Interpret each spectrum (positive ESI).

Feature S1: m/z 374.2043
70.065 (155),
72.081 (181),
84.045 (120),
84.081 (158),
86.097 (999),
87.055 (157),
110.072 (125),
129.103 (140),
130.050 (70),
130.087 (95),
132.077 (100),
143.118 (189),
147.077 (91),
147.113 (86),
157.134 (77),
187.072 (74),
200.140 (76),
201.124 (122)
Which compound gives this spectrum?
Ion C15H28N5O6+, likely [M+H]+ of C15H27N5O6; structure open. Likely class: Polypeptides. It comes off at 0.7 min.
Peak assignments: 70.065: C4H8N+ | 72.081: C4H10N+ | 84.045: C4H6NO+ | 84.081: C5H10N+ | 86.097: C5H12N+ | 87.055: C3H7N2O+ | 110.072: C5H8N3+ | 129.103: C6H13N2O+ | 130.050: C5H8NO3+ | 130.087: C6H12NO2+ | 132.077: C4H10N3O2+ | 143.118: C7H15N2O+ | 147.077: C5H11N2O3+ | 147.113: C6H15N2O2+ | 157.134: C8H17N2O+ | 187.072: C7H11N2O4+ | 200.140: C9H18N3O2+ | 201.124: C9H17N2O3+

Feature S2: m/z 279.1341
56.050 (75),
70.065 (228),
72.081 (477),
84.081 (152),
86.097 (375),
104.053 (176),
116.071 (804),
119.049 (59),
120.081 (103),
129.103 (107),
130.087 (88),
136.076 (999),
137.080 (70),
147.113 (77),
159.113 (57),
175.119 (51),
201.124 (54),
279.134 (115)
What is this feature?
Formula C14H18N2O4, ion [M+H]+. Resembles tyrosyl-proline (O=C(O)C1CCCN1C(=O)C(N)Cc1ccc(O)cc1) but not peak for peak; possibly an isomer. (Organic acids and derivatives > Carboxylic acids and derivatives). It comes off at 0.8 min.
Peak assignments: 70.065: C4H8N+ | 72.081: C4H10N+ | 84.081: C5H10N+ | 86.097: C5H12N+ | 116.071: C5H10NO2+ | 119.049: C8H7O+ | 120.081: C8H10N+ | 136.076: C8H10NO+ | 279.134: precursor

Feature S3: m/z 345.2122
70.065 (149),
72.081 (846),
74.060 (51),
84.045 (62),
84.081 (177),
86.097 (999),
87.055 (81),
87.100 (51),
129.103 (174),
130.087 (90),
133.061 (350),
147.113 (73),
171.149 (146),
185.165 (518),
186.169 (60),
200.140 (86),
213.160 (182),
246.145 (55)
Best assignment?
Ion C15H29N4O5+, likely [M+H]+ of C15H28N4O5; structure open. Likely class: Polypeptides. It comes off at 0.5 min.
Peak assignments: 70.065: C4H8N+ | 72.081: C4H10N+ | 74.060: C3H8NO+ | 84.045: C4H6NO+ | 84.081: C5H10N+ | 86.097: C5H12N+ | 87.055: C3H7N2O+ | 129.103: C6H13N2O+ | 130.087: C6H12NO2+ | 133.061: C4H9N2O3+ | 147.113: C6H15N2O2+ | 171.149: C9H19N2O+ | 185.165: C10H21N2O+ | 200.140: C9H18N3O2+ | 213.160: C11H21N2O2+ | 246.145: C10H20N3O4+ (C5H9NO lost)

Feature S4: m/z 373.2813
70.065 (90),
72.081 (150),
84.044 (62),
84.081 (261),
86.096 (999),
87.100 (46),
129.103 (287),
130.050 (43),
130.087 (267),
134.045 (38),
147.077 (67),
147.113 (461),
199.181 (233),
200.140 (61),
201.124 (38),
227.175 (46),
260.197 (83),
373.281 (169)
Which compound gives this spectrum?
C18H36N4O4, [M+H]+: isoleucylisoleucyllysine or an isomer (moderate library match). CCC(C)C(N)C(=O)NC(C(=O)NC(CCCCN)C(=O)O)C(C)CC. Belongs to Organic Polymers > Polypeptides. It comes off at 0.5 min.
Peak assignments: 70.065: C4H8N+ | 72.081: C4H10N+ | 84.044: C4H6NO+ | 84.081: C5H10N+ | 86.096: C5H12N+ | 129.103: C6H13N2O+ | 130.050: C5H8NO3+ | 130.087: C6H12NO2+ | 147.113: C6H15N2O2+ | 199.181: C11H23N2O+ | 227.175: C12H23N2O2+ | 260.197: C12H26N3O3+ | 373.281: precursor

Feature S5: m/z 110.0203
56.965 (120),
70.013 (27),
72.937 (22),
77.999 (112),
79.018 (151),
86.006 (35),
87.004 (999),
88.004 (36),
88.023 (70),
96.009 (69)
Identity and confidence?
Unassigned. It comes off at 0.6 min.

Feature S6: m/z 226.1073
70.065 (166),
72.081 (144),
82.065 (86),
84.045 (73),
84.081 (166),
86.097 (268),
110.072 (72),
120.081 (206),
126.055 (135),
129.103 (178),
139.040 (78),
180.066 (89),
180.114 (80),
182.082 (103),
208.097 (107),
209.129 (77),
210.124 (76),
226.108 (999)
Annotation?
The ion is C11H16NO4+. It comes off at 0.8 min.
Peak assignments: 70.065: C4H8N+ | 72.081: C4H10N+ | 82.065: C5H8N+ | 84.045: C4H6NO+ | 84.081: C5H10N+ | 86.097: C5H12N+ | 120.081: C8H10N+ | 126.055: C6H8NO2+ | 139.040: C7H7O3+ (C4H9NO lost) | 180.066: C9H10NO3+ (C2H6O lost) | 182.082: C9H12NO3+ (C2H4O lost) | 208.097: C11H14NO3+ (H2O lost) | 226.108: precursor

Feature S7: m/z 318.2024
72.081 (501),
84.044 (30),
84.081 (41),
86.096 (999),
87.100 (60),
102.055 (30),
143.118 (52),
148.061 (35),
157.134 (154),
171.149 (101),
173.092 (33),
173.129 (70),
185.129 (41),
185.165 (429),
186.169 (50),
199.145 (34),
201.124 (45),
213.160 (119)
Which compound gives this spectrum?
Ion C14H28N3O5+, likely [M+H]+ of C14H27N3O5; structure open. Likely class: Polypeptides. It comes off at 0.5 min.
Peak assignments: 72.081: C4H10N+ | 84.081: C5H10N+ | 86.096: C5H12N+ | 143.118: C7H15N2O+ | 157.134: C8H17N2O+ | 171.149: C9H19N2O+ | 173.129: C8H17N2O2+ | 185.129: C9H17N2O2+ | 185.165: C10H21N2O+ | 201.124: C9H17N2O3+ | 213.160: C11H21N2O2+

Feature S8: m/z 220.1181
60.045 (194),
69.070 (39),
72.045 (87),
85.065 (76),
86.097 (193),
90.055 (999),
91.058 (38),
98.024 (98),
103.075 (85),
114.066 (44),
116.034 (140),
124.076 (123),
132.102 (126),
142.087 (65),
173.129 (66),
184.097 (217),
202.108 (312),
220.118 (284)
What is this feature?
Level 3: C9H17NO5 | [M+H]+ | pantothenic acid or isomer | CC(C)(CO)C(O)C(=O)NCCC(=O)O. (Organic oxygen compounds / Organooxygen compounds). It comes off at 0.6 min.
Peak assignments: 69.070: C5H9+ | 72.045: C3H6NO+ | 85.065: C5H9O+ | 86.097: C5H12N+ | 90.055: C3H8NO2+ | 98.024: C4H4NO2+ | 103.075: C5H11O2+ | 116.034: C4H6NO3+ | 124.076: C7H10NO+ (C2H8O4 lost) | 142.087: C7H12NO2+ (C2H6O3 lost) | 184.097: C9H14NO3+ (2 H2O lost) | 202.108: C9H16NO4+ (H2O lost) | 220.118: precursor

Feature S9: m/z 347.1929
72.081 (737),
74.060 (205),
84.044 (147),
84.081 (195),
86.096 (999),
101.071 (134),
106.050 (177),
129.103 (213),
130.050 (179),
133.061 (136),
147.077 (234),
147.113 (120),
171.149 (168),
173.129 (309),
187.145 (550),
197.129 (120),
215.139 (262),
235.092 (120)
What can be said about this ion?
Ion C14H27N4O6+, likely [M+H]+ of C14H26N4O6; structure open. It comes off at 0.4 min.
Peak assignments: 72.081: C4H10N+ | 74.060: C3H8NO+ | 84.044: C4H6NO+ | 84.081: C5H10N+ | 86.096: C5H12N+ | 101.071: C4H9N2O+ | 106.050: C3H8NO3+ | 129.103: C6H13N2O+ | 130.050: C5H8NO3+ | 133.061: C4H9N2O3+ | 147.077: C5H11N2O3+ | 147.113: C6H15N2O2+ | 171.149: C9H19N2O+ | 173.129: C8H17N2O2+ | 187.145: C9H19N2O2+ | 197.129: C10H17N2O2+ | 215.139: C10H19N2O3+ | 235.092: C8H15N2O6+

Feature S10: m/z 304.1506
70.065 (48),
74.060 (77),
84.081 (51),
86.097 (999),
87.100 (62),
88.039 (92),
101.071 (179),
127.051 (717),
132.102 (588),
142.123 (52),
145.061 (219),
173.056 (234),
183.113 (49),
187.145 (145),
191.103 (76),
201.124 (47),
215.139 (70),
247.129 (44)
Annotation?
Ion C12H22N3O6+, likely [M+H]+ of C12H21N3O6; structure open. It comes off at 0.7 min.
Structure candidates for C12H21N3O6 [M+H]+, most likely first: Gly-Asp-Leu, CC(C)CC(NC(=O)C(CC(=O)O)NC(=O)CN)C(=O)O: 0.11 | Gly-Asp-Ile, CCC(C)C(NC(=O)C(CC(=O)O)NC(=O)CN)C(=O)O: 0.11 | other: 0.78
Peak assignments: 70.065: C4H8N+ | 74.060: C3H8NO+ | 84.081: C5H10N+ | 86.097: C5H12N+ | 88.039: C3H6NO2+ | 101.071: C4H9N2O+ | 127.051: C5H7N2O2+ | 132.102: C6H14NO2+ | 142.123: C8H16NO+ | 145.061: C5H9N2O3+ | 173.056: C6H9N2O4+ | 183.113: C9H15N2O2+ | 187.145: C9H19N2O2+ | 191.103: C7H15N2O4+ | 201.124: C9H17N2O3+ | 215.139: C10H19N2O3+ (C2H3NO3 lost) | 247.129: C10H19N2O5+ (C2H3NO lost)

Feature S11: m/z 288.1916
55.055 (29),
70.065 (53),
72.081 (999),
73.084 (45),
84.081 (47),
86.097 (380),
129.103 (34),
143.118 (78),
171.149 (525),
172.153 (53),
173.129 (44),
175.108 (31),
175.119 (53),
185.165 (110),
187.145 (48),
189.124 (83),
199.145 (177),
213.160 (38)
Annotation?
Ion C13H26N3O4+, likely [M+H]+ of C13H25N3O4; structure open. It comes off at 0.5 min.
Structure candidates for C13H25N3O4 [M+H]+, most likely first: Val-Val-Ala, CC(NC(=O)C(NC(=O)C(N)C(C)C)C(C)C)C(=O)O: 0.27 | Val-Ala-Val, CC(NC(=O)C(N)C(C)C)C(=O)NC(C(=O)O)C(C)C: 0.07 | other: 0.66
Peak assignments: 70.065: C4H8N+ | 72.081: C4H10N+ | 84.081: C5H10N+ | 86.097: C5H12N+ | 143.118: C7H15N2O+ | 171.149: C9H19N2O+ | 173.129: C8H17N2O2+ | 185.165: C10H21N2O+ | 187.145: C9H19N2O2+ | 189.124: C8H17N2O3+ (C5H9NO lost) | 199.145: C10H19N2O2+ (C3H7NO2 lost)

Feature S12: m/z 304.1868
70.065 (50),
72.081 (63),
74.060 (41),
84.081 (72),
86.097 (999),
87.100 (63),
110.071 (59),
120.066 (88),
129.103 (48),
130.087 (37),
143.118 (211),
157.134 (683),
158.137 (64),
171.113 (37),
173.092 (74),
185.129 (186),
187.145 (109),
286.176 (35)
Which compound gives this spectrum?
Ion C13H26N3O5+, likely [M+H]+ of C13H25N3O5; structure open. Likely class: Polypeptides. It comes off at 0.5 min.
Structure candidates for C13H25N3O5 [M+H]+, most likely first: Ile-Ala-Thr, CCC(C)C(N)C(=O)NC(C)C(=O)NC(C(=O)O)C(C)O: 0.24 | Leu-Ala-Thr, CC(C)CC(N)C(=O)NC(C)C(=O)NC(C(=O)O)C(C)O: 0.06 | other: 0.70
Peak assignments: 70.065: C4H8N+ | 72.081: C4H10N+ | 74.060: C3H8NO+ | 84.081: C5H10N+ | 86.097: C5H12N+ | 110.071: C5H8N3+ | 120.066: C4H10NO3+ | 129.103: C6H13N2O+ | 143.118: C7H15N2O+ | 157.134: C8H17N2O+ | 173.092: C7H13N2O3+ | 185.129: C9H17N2O2+ | 187.145: C9H19N2O2+

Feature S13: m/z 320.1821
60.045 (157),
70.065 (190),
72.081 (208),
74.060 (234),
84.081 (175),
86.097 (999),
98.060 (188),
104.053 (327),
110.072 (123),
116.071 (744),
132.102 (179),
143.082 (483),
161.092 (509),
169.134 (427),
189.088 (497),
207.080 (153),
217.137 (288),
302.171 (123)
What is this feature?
Ion C13H26N3O6+, likely [M+H]+ of C13H25N3O6; structure open. Likely class: Carboxylic acids and derivatives. It comes off at 0.8 min.
Structure candidates for C13H25N3O6 [M+H]+, most likely first: Ser-Thr-Ile, CCC(C)C(NC(=O)C(NC(=O)C(N)CO)C(C)O)C(=O)O: 0.11 | Ser-Thr-Leu, CC(C)CC(NC(=O)C(NC(=O)C(N)CO)C(C)O)C(=O)O: 0.09 | other: 0.80
Peak assignments: 60.045: C2H6NO+ | 70.065: C4H8N+ | 72.081: C4H10N+ | 74.060: C3H8NO+ | 84.081: C5H10N+ | 86.097: C5H12N+ | 98.060: C5H8NO+ | 110.072: C5H8N3+ | 116.071: C5H10NO2+ | 132.102: C6H14NO2+ | 143.082: C6H11N2O2+ | 161.092: C6H13N2O3+ | 169.134: C9H17N2O+ | 189.088: C7H13N2O4+ | 302.171: C13H24N3O5+ (H2O lost)

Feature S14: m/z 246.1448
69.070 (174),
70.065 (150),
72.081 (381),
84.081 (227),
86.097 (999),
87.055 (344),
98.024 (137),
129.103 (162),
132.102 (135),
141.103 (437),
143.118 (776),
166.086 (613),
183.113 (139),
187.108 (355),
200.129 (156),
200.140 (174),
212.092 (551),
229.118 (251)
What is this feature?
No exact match. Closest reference: aspartylleucine, CC(C)CC(NC(=O)C(N)CC(=O)O)C(=O)O ([M+H]+ 247.1288), shifted by -0.9840 (+HN -O). (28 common, 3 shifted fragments) So [M+H]+ of C10H19N3O4. The formula is firmer than the structure. It comes off at 0.5 min.
Peak assignments: 69.070: C5H9+ | 70.065: C4H8N+ | 72.081: C4H10N+ | 84.081: C5H10N+ | 86.097: C5H12N+ | 87.055: C3H7N2O+ | 98.024: C4H4NO2+ | 129.103: C6H13N2O+ | 132.102: C6H14NO2+ | 141.103: C7H13N2O+ | 143.118: C7H15N2O+ | 166.086: C9H12NO2+ (CH8N2O2 lost) | 183.113: C9H15N2O2+ (CH5NO2 lost) | 187.108: C8H15N2O3+ (C2H5NO lost) | 200.140: C9H18N3O2+ (CH2O2 lost) | 229.118: C10H17N2O4+ (NH3 lost)

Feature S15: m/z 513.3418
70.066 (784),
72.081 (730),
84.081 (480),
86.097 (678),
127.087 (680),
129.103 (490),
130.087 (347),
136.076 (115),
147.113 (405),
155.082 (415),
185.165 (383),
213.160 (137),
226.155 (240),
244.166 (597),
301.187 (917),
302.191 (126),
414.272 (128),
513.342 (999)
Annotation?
Ion C24H45N6O6+, likely [M+H]+ of C24H44N6O6; structure open. Likely class: Polypeptides. It comes off at 0.7 min.
Peak assignments: 70.066: C4H8N+ | 72.081: C4H10N+ | 84.081: C5H10N+ | 86.097: C5H12N+ | 127.087: C6H11N2O+ | 129.103: C6H13N2O+ | 130.087: C6H12NO2+ | 136.076: C8H10NO+ | 147.113: C6H15N2O2+ | 155.082: C7H11N2O2+ | 185.165: C10H21N2O+ | 213.160: C11H21N2O2+ | 226.155: C11H20N3O2+ | 244.166: C11H22N3O3+ | 301.187: C13H25N4O4+ | 414.272: C19H36N5O5+ (C5H9NO lost) | 513.342: precursor

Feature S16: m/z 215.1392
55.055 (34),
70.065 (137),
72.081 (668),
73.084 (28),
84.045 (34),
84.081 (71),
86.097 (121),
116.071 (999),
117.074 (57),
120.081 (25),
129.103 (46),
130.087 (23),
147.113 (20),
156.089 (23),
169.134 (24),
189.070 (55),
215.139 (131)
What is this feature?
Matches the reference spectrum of Valylproline. Formula C10H18N2O3, ion [M+H]+, structure CC(C)C(N)C(=O)N1CCCC1C(=O)O. A positional isomer or stereoisomer could give the same spectrum. Class: Organic acids and derivatives / Carboxylic acids and derivatives. It comes off at 0.7 min.
Peak assignments: 55.055: C4H7+ | 70.065: C4H8N+ pyrrolinium (proline/pyrrolidine immonium) | 72.081: C4H10N+ valine immonium | 84.045: C4H6NO+ | 84.081: C5H10N+ | 86.097: C5H12N+ | 116.071: C5H10NO2+ (*N1CCCC1C(=O)O) | 129.103: C6H13N2O+ (C4H6O2 lost) | 130.087: C6H12NO2+ (C4H7NO lost) | 147.113: C6H15N2O2+ (C4H4O lost) | 215.139: precursor

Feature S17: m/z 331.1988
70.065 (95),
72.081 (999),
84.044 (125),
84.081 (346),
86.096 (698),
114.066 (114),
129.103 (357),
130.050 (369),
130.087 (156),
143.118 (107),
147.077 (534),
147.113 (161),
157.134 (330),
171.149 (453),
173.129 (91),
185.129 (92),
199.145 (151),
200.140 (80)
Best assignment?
Ion C14H27N4O5+, likely [M+H]+ of C14H26N4O5; structure open. It comes off at 0.4 min.
Peak assignments: 70.065: C4H8N+ | 72.081: C4H10N+ | 84.044: C4H6NO+ | 84.081: C5H10N+ | 86.096: C5H12N+ | 114.066: C4H8N3O+ | 129.103: C6H13N2O+ | 130.050: C5H8NO3+ | 130.087: C6H12NO2+ | 143.118: C7H15N2O+ | 147.077: C5H11N2O3+ | 147.113: C6H15N2O2+ | 157.134: C8H17N2O+ | 171.149: C9H19N2O+ | 173.129: C8H17N2O2+ | 185.129: C9H17N2O2+ | 199.145: C10H19N2O2+ | 200.140: C9H18N3O2+

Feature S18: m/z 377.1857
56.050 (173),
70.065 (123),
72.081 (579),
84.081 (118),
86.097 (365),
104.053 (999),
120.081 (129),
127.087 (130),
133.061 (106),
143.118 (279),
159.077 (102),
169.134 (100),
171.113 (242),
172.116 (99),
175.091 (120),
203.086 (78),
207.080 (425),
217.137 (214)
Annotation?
Ion C15H29N4O5S+, likely [M+H]+ of C15H28N4O5S; structure open. Likely class: Polypeptides. It comes off at 0.8 min.
Structure candidates for C15H28N4O5S [M+H]+, most likely first: CSCCC(NC(=O)C(C)NC(=O)C(N)C(C)C)C(=O)NCC(=O)O (in silico): 0.10 | other: 0.90
Peak assignments: 56.050: C3H6N+ | 70.065: C4H8N+ | 72.081: C4H10N+ | 84.081: C5H10N+ | 86.097: C5H12N+ | 104.053: C4H10NS+ | 120.081: C8H10N+ | 127.087: C6H11N2O+ | 133.061: C4H9N2O3+ | 143.118: C7H15N2O+ | 159.077: C6H11N2O3+ | 169.134: C9H17N2O+ | 171.113: C8H15N2O2+ | 175.091: C7H15N2OS+ | 203.086: C8H15N2O2S+ | 217.137: C10H21N2OS+

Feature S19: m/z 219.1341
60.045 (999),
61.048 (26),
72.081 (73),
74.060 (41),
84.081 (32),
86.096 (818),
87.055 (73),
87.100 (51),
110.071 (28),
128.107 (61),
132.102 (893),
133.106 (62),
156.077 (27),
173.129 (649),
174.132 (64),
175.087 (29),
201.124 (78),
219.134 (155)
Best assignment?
C9H18N2O4, seen as [M+H]+. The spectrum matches Serylleucine, C(N)(CO)C(=O)NC(CC(C)C)C(=O)O (MSI level 2). Could also be Ser-Ile (CCC(C)C(NC(=O)C(N)CO)C(=O)O). Belongs to Organic acids and derivatives / Carboxylic acids and derivatives. It comes off at 0.5 min.
Peak assignments: 60.045: C2H6NO+ | 72.081: C4H10N+ | 74.060: C3H8NO+ | 84.081: C5H10N+ | 86.096: C5H12N+ | 87.055: C3H7N2O+ | 128.107: C7H14NO+ (C2H5NO3 lost) | 132.102: C6H14NO2+ (C3H5NO2 lost) | 173.129: C8H17N2O2+ (CH2O2 lost) | 201.124: C9H17N2O3+ (H2O lost) | 219.134: precursor

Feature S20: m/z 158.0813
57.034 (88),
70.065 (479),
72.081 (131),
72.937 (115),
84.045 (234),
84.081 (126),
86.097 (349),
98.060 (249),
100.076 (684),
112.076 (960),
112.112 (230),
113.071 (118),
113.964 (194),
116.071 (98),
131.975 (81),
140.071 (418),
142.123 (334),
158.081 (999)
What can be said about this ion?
Ion C7H12NO3+, likely [M+H]+ of C7H11NO3; structure open. It comes off at 0.6 min.
Structure candidates for C7H11NO3 [M+H]+, most likely first: N-acetylproline, CC(=O)N1CCCC1C(=O)O: 0.19 | other: 0.81
Peak assignments: 57.034: C3H5O+ | 70.065: C4H8N+ (C3H4O3 lost) | 72.081: C4H10N+ (C3H2O3 lost) | 84.045: C4H6NO+ (C3H6O2 lost) | 84.081: C5H10N+ (C2H2O3 lost) | 86.097: C5H12N+ (C2O3 lost) | 98.060: C5H8NO+ (C2H4O2 lost) | 100.076: C5H10NO+ (C2H2O2 lost) | 112.076: C6H10NO+ (CH2O2 lost) | 116.071: C5H10NO2+ (C2H2O lost) | 140.071: C7H10NO2+ (H2O lost) | 158.081: precursor

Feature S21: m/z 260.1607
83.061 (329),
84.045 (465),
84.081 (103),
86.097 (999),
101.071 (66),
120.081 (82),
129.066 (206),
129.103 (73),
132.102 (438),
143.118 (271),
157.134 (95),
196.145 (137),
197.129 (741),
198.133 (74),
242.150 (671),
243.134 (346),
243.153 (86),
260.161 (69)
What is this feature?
Ion C11H22N3O4+, likely [M+H]+ of C11H21N3O4; structure open. Likely class: Carboxylic acids and derivatives. It comes off at 0.6 min.
Structure candidates for C11H21N3O4 [M+H]+, most likely first: Gln-Ile, CCC(C)C(NC(=O)C(N)CCC(N)=O)C(=O)O: 0.10 | Gln-Leu, CC(C)CC(NC(=O)C(N)CCC(N)=O)C(=O)O: 0.06 | other: 0.84
Peak assignments: 83.061: C4H7N2+ | 84.045: C4H6NO+ | 84.081: C5H10N+ | 86.097: C5H12N+ | 101.071: C4H9N2O+ | 120.081: C8H10N+ | 129.066: C5H9N2O2+ | 129.103: C6H13N2O+ | 132.102: C6H14NO2+ | 143.118: C7H15N2O+ | 157.134: C8H17N2O+ | 196.145: C10H18N3O+ (CH2O2 + H2O lost) | 197.129: C10H17N2O2+ (CH5NO2 lost) | 242.150: C11H20N3O3+ (H2O lost) | 243.134: C11H19N2O4+ (NH3 lost) | 260.161: precursor

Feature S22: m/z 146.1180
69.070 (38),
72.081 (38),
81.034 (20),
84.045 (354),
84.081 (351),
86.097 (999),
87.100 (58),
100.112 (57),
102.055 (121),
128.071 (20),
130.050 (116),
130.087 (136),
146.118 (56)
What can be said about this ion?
The ion is C7H16NO2+. Likely class: Carboxylic acids and derivatives. It comes off at 0.8 min.
Peak assignments: 84.045: C4H6NO+ (C3H10O lost) | 84.081: C5H10N+ (C2H6O2 lost) | 86.097: C5H12N+ (C2H4O2 lost) | 100.112: C6H14N+ (CH2O2 lost) | 102.055: C4H8NO2+ (C3H8 lost) | 130.087: C6H12NO2+ (CH4 lost) | 146.118: precursor

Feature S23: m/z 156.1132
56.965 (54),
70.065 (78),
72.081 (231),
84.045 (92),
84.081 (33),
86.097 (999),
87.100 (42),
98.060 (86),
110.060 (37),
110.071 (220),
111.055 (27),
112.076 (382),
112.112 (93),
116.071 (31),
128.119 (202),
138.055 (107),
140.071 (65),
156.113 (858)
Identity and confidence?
The ion is C7H14N3O+. It comes off at 0.6 min.
Peak assignments: 70.065: C4H8N+ (C3H6N2O lost) | 72.081: C4H10N+ (C3H4N2O lost) | 84.045: C4H6NO+ (C3H8N2 lost) | 86.097: C5H12N+ (C2H2N2O lost) | 98.060: C5H8NO+ (C2H6N2 lost) | 110.071: C5H8N3+ (C2H6O lost) | 112.076: C6H10NO+ (CH4N2 lost) | 128.119: C6H14N3+ (CO lost) | 156.113: precursor

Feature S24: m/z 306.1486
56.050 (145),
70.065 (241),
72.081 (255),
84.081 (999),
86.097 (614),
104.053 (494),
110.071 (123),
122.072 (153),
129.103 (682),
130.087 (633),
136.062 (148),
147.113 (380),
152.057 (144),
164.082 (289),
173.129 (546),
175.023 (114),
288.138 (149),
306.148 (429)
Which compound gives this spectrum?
Ion C12H24N3O4S+, likely [M+H]+ of C12H23N3O4S; structure open. Likely class: Carboxylic acids and derivatives. It comes off at 0.4 min.
Structure candidates for C12H23N3O4S [M+H]+, most likely first: CSCCC(NC=O)C(=O)NC(CCCCN)C(=O)O (in silico): 0.20 | other: 0.80
Peak assignments: 56.050: C3H6N+ | 70.065: C4H8N+ | 72.081: C4H10N+ | 84.081: C5H10N+ | 86.097: C5H12N+ | 104.053: C4H10NS+ | 110.071: C5H8N3+ | 122.072: C6H8N3+ | 129.103: C6H13N2O+ | 130.087: C6H12NO2+ | 147.113: C6H15N2O2+ | 164.082: C8H10N3O+ | 173.129: C8H17N2O2+ | 288.138: C12H22N3O3S+ (H2O lost) | 306.148: precursor

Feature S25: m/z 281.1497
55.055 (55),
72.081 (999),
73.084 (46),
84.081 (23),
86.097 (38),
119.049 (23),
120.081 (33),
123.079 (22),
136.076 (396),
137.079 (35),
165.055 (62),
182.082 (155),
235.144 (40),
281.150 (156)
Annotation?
Neutral formula C14H20N2O4 ([M+H]+); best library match Val-Tyr, SMILES CC(C)C(N)C(=O)NC(Cc1ccc(O)cc1)C(=O)O. Class: Carboxylic acids and derivatives. It comes off at 0.6 min.
Peak assignments: 55.055: C4H7+ | 72.081: C4H10N+ valine immonium | 119.049: C8H7O+ | 136.076: C8H10NO+ tyrosine immonium | 165.055: C9H9O3+ (*C(Cc1ccc(O)cc1)C(=O)O) | 182.082: C9H12NO3+ (*NC(Cc1ccc(O)cc1)C(=O)O) | 235.144: C13H19N2O2+ (CH2O2 lost) | 281.150: precursor

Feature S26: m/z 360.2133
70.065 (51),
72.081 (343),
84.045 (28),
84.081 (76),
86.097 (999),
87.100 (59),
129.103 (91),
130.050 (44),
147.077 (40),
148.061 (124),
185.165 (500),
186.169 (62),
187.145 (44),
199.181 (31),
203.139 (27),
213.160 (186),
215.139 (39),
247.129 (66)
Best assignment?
Ion C16H30N3O6+, likely [M+H]+ of C16H29N3O6; structure open. Likely class: Polypeptides. It comes off at 0.6 min.
Structure candidates for C16H29N3O6 [M+H]+, most likely first: Ile-Val-Glu, CCC(C)C(N)C(=O)NC(C(=O)NC(CCC(=O)O)C(=O)O)C(C)C: 0.48 | Leu-Val-Glu, CC(C)CC(N)C(=O)NC(C(=O)NC(CCC(=O)O)C(=O)O)C(C)C: 0.06 | Val-Ile-Glu, CCC(C)C(NC(=O)C(N)C(C)C)C(=O)NC(CCC(=O)O)C(=O)O: 0.04 | other: 0.42
Peak assignments: 70.065: C4H8N+ | 72.081: C4H10N+ | 84.081: C5H10N+ | 86.097: C5H12N+ | 129.103: C6H13N2O+ | 130.050: C5H8NO3+ | 147.077: C5H11N2O3+ | 148.061: C5H10NO4+ | 185.165: C10H21N2O+ | 187.145: C9H19N2O2+ | 213.160: C11H21N2O2+ | 247.129: C10H19N2O5+

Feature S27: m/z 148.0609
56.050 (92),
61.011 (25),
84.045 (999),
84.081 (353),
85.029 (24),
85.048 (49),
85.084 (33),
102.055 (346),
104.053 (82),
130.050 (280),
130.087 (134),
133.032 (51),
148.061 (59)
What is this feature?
The ion is C5H10NO4+. Likely class: Carboxylic acids and derivatives. Possibly formed in the source. It comes off at 0.8 min.
Peak assignments: 56.050: C3H6N+ (C2H4O4 lost) | 84.045: C4H6NO+ (CH2O2 + H2O lost) | 102.055: C4H8NO2+ (CH2O2 lost) | 130.050: C5H8NO3+ (H2O lost) | 148.061: precursor

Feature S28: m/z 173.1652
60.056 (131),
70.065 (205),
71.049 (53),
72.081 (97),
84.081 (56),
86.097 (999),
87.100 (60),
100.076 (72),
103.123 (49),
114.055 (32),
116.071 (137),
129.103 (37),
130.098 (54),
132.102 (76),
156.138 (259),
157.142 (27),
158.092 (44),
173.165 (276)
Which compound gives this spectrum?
Ion C9H21N2O+, likely [M+H]+ of C9H20N2O; structure open. Likely class: Carboximidic acids and derivatives. It comes off at 0.5 min.
Peak assignments: 70.065: C4H8N+ | 71.049: C4H7O+ | 72.081: C4H10N+ | 84.081: C5H10N+ (C4H11NO lost) | 86.097: C5H12N+ (C4H9NO lost) | 100.076: C5H10NO+ (C4H11N lost) | 103.123: C5H15N2+ (C4H6O lost) | 156.138: C9H18NO+ (NH3 lost) | 173.165: precursor

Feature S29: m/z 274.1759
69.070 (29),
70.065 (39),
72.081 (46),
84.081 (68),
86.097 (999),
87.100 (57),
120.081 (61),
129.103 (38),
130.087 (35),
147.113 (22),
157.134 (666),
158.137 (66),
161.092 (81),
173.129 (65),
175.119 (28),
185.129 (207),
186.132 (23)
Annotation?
Ion C12H24N3O4+, likely [M+H]+ of C12H23N3O4; structure open. Likely class: Polypeptides. It comes off at 0.5 min.
Structure candidates for C12H23N3O4 [M+H]+, most likely first: Ile-Ala-Ala, CCC(C)C(N)C(=O)NC(C)C(=O)NC(C)C(=O)O: 0.15 | Leu-Ala-Ala, CC(C)CC(N)C(=O)NC(C)C(=O)NC(C)C(=O)O: 0.11 | other: 0.74
Peak assignments: 72.081: C4H10N+ | 84.081: C5H10N+ | 86.097: C5H12N+ | 120.081: C8H10N+ | 157.134: C8H17N2O+ | 161.092: C6H13N2O3+ | 173.129: C8H17N2O2+ | 185.129: C9H17N2O2+ (C3H7NO2 lost)

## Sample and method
Organism: Mus musculus
Mass spectrometer: Q-Exactive
Sample metadata: material: feces
Data set: assorted dataset
